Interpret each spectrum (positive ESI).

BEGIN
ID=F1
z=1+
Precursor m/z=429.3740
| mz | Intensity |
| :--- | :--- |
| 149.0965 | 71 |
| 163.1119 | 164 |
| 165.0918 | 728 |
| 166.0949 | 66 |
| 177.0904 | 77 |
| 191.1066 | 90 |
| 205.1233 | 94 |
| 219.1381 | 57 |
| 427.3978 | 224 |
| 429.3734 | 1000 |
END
The ion is C29H49O2+. Likely class: Prenol lipids. Confidence 0.99. Retention time: 8.9 min.
Assigned peaks: m/z 149.0965 C10H13O+; m/z 163.1119 C11H15O+; m/z 165.0918 C10H13O2+; m/z 191.1066 C12H15O2+; m/z 205.1233 C13H17O2+; m/z 219.1381 C14H19O2+; m/z 429.3734 precursor
Possible structures (probability): Cc1c(C)c2c(c(C)c1O)C=CC(C)(CCCC(C)CCCC(C)CCCC(C)C)O2 as [M+H]+, p=0.12; Tocopherylquinone, CC1=C(C)C(=O)C(CCC(C)(O)CCCC(C)CCCC(C)CCCC(C)C)=C(C)C1=O as [M+H-H2O]+, p=0.09; Cc1c(C)c2c(c(C)c1O)CCC(C)(CCCC(C)CCCC(C)CCCC(C)(C)O)O2 as [M+H-H2O]+, p=0.04; 13-hydroxy-alpha-tocopherol, Cc1c(C)c2c(c(C)c1O)CCC(C)(CCCC(C)CCCC(C)CCCC(C)CO)O2 as [M+H-H2O]+, p=0.03; none of these, p=0.72

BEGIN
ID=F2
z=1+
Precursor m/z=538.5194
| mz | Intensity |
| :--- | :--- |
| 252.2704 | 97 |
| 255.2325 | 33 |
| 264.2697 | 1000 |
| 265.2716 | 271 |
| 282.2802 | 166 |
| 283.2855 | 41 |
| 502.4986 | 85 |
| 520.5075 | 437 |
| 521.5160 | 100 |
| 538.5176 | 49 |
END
Lipid: Cer 18:1;O2/16:0 (C34H67NO3, [M+H]+). Double-bond positions are not determined. Retention time: 8.9 min.
Assigned peaks: m/z 252.2704 C17H34N+; m/z 264.2697 C18H34N+; m/z 282.2802 C18H36NO+; m/z 502.4986 C34H64NO+ (loss of 2 H2O); m/z 538.5176 precursor

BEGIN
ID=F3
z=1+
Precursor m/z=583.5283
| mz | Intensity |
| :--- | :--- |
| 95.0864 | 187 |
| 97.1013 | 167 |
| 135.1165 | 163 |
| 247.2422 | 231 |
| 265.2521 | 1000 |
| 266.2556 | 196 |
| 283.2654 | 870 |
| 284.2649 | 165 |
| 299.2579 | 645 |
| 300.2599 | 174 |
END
Likely formula C36H70O5 ([M+H]+, ion C36H71O5+). Likely class: Fatty Acyls. Confidence 0.94. Retention time: 8.6 min.
Assigned peaks: m/z 95.0864 C7H11+; m/z 97.1013 C7H13+; m/z 135.1165 C10H15+; m/z 247.2422 C18H31+; m/z 265.2521 C18H33O+; m/z 283.2654 C18H35O2+; m/z 299.2579 C18H35O3+
Possible structures for C36H70O5 [M+H]+ (probability): 12-(12-hydroxyoctadecanoyloxy)octadecanoic acid, CCCCCCC(O)CCCCCCCCCCC(=O)OC(CCCCCC)CCCCCCCCCCC(=O)O, p=0.13; 12-(7-hydroxyoctadecanoyloxy)octadecanoic acid, CCCCCCCCCCCC(O)CCCCCC(=O)OC(CCCCCC)CCCCCCCCCCC(=O)O, p=0.06; none of these, p=0.81

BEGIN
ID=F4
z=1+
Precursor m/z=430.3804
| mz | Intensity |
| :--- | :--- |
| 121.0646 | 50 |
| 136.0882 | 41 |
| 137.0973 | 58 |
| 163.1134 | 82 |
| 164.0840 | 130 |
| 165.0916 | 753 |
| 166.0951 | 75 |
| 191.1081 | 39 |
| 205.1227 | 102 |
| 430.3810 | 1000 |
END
[M]+ of C29H50O2. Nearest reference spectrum alpha-Tocopherol, Cc1c(C)c2c(c(C)c1O)CCC(C)(CCCC(C)CCCC(C)CCCC(C)C)O2; the fit is partial, so an isomer is as likely. Chain, branch and double-bond positions are not determined. Compound class: Prenol lipids. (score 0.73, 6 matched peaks). Retention time: 9.1 min.
Assigned peaks: m/z 163.1134 C11H15O+; m/z 165.0916 C10H13O2+; m/z 205.1227 C13H17O2+; m/z 430.3810 precursor

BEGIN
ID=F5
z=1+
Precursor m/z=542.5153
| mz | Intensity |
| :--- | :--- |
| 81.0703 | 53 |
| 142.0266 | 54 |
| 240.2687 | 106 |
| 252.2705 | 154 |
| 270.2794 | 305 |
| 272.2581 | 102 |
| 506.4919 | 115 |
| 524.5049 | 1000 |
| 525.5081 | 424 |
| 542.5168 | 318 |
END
Likely formula C33H67NO4 ([M+H]+, ion C33H68NO4+). Likely class: Sphingolipids. Confidence 0.97. Retention time: 8.4 min.
Assigned peaks: m/z 81.0703 C6H9+; m/z 240.2687 C16H34N+; m/z 252.2705 C17H34N+; m/z 270.2794 C17H36NO+; m/z 272.2581 C16H34NO2+; m/z 524.5049 C33H66NO3+ (loss of H2O); m/z 542.5168 precursor

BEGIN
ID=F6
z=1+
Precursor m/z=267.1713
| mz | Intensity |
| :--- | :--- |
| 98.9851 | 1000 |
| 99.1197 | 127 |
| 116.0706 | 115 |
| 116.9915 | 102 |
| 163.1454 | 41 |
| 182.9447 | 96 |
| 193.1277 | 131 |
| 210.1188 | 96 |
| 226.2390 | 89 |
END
Likely formula C12H27O4P ([M+H]+, ion C12H28O4P+). Likely class: Organic phosphoric acids and derivatives. Confidence 0.93. Retention time: 11.6 min.
Assigned peaks: m/z 98.9851 H4O4P+
Possible structures for C12H27O4P [M+H]+ (probability): Tributyl phosphate, CCCCOP(=O)(OCCCC)OCCCC, p=0.35; none of these, p=0.65

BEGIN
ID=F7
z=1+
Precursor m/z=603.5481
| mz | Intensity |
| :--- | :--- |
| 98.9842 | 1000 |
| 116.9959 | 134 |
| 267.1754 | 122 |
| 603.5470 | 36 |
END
The ion is C36H76O4P+. Likely class: Organic phosphoric acids and derivatives. Confidence 0.98. Retention time: 9.2 min.
Assigned peaks: m/z 98.9842 H4O4P+; m/z 603.5470 precursor

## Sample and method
Sample origin: Homo sapiens
Instrument: maXis
Method: maXis QTOF LC-MS
Project: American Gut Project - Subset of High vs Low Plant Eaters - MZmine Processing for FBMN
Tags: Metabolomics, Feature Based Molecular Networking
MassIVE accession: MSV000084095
